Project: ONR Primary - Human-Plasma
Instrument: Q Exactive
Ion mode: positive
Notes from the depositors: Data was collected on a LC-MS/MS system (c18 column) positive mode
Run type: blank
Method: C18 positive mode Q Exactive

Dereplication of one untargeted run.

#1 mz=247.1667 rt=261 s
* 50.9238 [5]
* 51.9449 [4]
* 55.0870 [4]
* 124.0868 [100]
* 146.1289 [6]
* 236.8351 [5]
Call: Ion formula C14H24NaO2+; adduct and structure open. Another ion of the same compound would help confirm this.

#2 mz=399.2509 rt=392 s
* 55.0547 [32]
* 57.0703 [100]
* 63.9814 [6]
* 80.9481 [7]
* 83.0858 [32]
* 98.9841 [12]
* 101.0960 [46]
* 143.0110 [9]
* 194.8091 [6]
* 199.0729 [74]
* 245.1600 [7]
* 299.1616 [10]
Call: Best structure, with high confidence: Tri(butoxyethyl)phosphate, CCCCOCCOP(=O)(OCCOCCCC)OCCOCCCC (C18H39O7P, [M+H]+).
Assigned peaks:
  299.1616 C12H28O6P+ from *OP(=O)(OCCOCCCC)OCCOCCCC
  199.0729 C6H16O5P+
  143.0110 C2H8O5P+
  101.0960 C6H13O+ from *CCOCCCC
  98.9841 H4O4P+
  83.0858 C6H11+
  57.0703 C4H9+ from *CCCC
  55.0547 C4H7+
Ranked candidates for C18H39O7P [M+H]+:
  Tri(butoxyethyl)phosphate, CCCCOCCOP(=O)(OCCOCCCC)OCCOCCCC, p=0.96
  not listed, p=0.04

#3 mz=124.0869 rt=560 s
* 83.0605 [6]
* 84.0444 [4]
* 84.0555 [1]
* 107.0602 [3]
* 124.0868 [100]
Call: Ion formula C6H10N3+; adduct and structure open.
Assigned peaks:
  124.0868 precursor
  107.0602 C6H7N2+
  84.0555 C3H6N3+
  83.0605 C4H7N2+

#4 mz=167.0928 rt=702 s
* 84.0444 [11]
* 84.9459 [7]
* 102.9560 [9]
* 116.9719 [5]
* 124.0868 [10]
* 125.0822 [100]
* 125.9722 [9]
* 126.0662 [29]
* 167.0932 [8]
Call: Likely formula C7H10N4O ([M+H]+, ion C7H11N4O+).
Assigned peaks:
  167.0932 precursor
  126.0662 C5H8N3O+
  125.0822 C5H9N4+
  124.0868 C6H10N3+
  84.0444 C4H6NO+
Ranked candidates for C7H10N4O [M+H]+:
  N-(2-amino-6-methylpyrimidin-4-yl)acetamide, CC(=O)Nc1cc(C)nc(N)n1, p=0.20
  CC(=O)Nc1nc(N)ncc1C (in silico), p=0.03
  CC(=O)Nc1nnc(C)c(C)n1 (in silico), p=0.03
  not listed, p=0.74

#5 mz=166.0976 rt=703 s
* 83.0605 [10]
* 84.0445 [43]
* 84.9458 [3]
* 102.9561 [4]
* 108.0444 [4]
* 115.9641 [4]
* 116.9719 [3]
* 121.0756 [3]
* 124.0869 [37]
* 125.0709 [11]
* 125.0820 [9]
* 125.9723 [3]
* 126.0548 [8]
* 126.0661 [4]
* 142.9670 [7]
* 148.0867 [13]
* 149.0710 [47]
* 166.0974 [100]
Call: Ion formula C8H12N3O+; adduct and structure open.
Assigned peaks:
  166.0974 precursor
  149.0710 C8H9N2O+
  148.0867 C8H10N3+
  126.0661 C5H8N3O+
  125.0709 C6H9N2O+
  124.0869 C6H10N3+
  121.0756 C7H9N2+
  108.0444 C6H6NO+
  84.0445 C4H6NO+
  83.0605 C4H7N2+

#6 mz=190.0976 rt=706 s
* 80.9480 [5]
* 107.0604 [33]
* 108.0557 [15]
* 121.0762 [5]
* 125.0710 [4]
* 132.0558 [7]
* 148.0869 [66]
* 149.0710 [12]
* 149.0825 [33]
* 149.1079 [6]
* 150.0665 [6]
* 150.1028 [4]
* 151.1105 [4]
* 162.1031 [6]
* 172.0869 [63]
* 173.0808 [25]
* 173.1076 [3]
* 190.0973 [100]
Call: Likely formula C10H11N3O ([M+H]+, ion C10H12N3O+).
Assigned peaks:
  190.0973 precursor
  172.0869 C10H10N3+
  162.1031 C9H12N3+
  150.0665 C7H8N3O+
  149.0825 C9H11NO+•
  149.0710 C8H9N2O+
  148.0869 C8H10N3+
  132.0558 C7H6N3+
  125.0710 C6H9N2O+
  121.0762 C7H9N2+
  108.0557 C5H6N3+
  107.0604 C6H7N2+
Ranked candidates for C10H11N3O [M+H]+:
  Cc1cc(C)n2c(=O)cc(C)nc2n1 (in silico), p=0.10
  not listed, p=0.90

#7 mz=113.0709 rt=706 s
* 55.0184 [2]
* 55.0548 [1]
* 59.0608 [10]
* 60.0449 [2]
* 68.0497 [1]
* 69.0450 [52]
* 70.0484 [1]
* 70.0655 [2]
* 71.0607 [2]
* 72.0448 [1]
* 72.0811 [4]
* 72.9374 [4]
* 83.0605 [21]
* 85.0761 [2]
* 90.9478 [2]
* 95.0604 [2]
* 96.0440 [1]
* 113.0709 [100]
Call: Ion formula C5H9N2O+; adduct and structure open.
Assigned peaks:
  113.0709 precursor
  83.0605 C4H7N2+
  71.0607 C3H7N2+
  69.0450 C3H5N2+
  59.0608 C2H7N2+

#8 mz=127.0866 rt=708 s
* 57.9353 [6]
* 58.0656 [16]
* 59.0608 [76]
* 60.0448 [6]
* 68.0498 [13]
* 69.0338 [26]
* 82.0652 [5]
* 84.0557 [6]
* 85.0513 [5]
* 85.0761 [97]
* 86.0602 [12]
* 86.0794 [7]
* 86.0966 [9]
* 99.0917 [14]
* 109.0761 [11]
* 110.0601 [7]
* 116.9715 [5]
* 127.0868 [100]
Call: Ion formula C6H11N2O+; adduct and structure open.
Assigned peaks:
  127.0868 precursor
  110.0601 C6H8NO+
  109.0761 C6H9N2+
  99.0917 C5H11N2+
  86.0602 C4H8NO+
  85.0761 C4H9N2+
  82.0652 C5H8N+
  69.0338 C4H5O+
  68.0498 C4H6N+
  60.0448 C2H6NO+
  59.0608 C2H7N2+
  58.0656 C3H8N+

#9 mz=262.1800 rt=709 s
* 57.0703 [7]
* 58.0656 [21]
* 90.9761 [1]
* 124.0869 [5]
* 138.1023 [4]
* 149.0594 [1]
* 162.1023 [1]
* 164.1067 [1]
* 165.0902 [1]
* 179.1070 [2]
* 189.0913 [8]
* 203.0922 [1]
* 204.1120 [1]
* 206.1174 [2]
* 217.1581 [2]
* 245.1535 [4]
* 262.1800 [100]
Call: Ion formula C16H24NO2+; adduct and structure open.
Assigned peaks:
  262.1800 precursor
  245.1535 C16H21O2+
  217.1581 C15H21O+
  206.1174 C12H16NO2+
  189.0913 C12H13O2+
  179.1070 C11H15O2+
  164.1067 C10H14NO+
  149.0594 C9H9O2+
  58.0656 C3H8N+
  57.0703 C4H9+
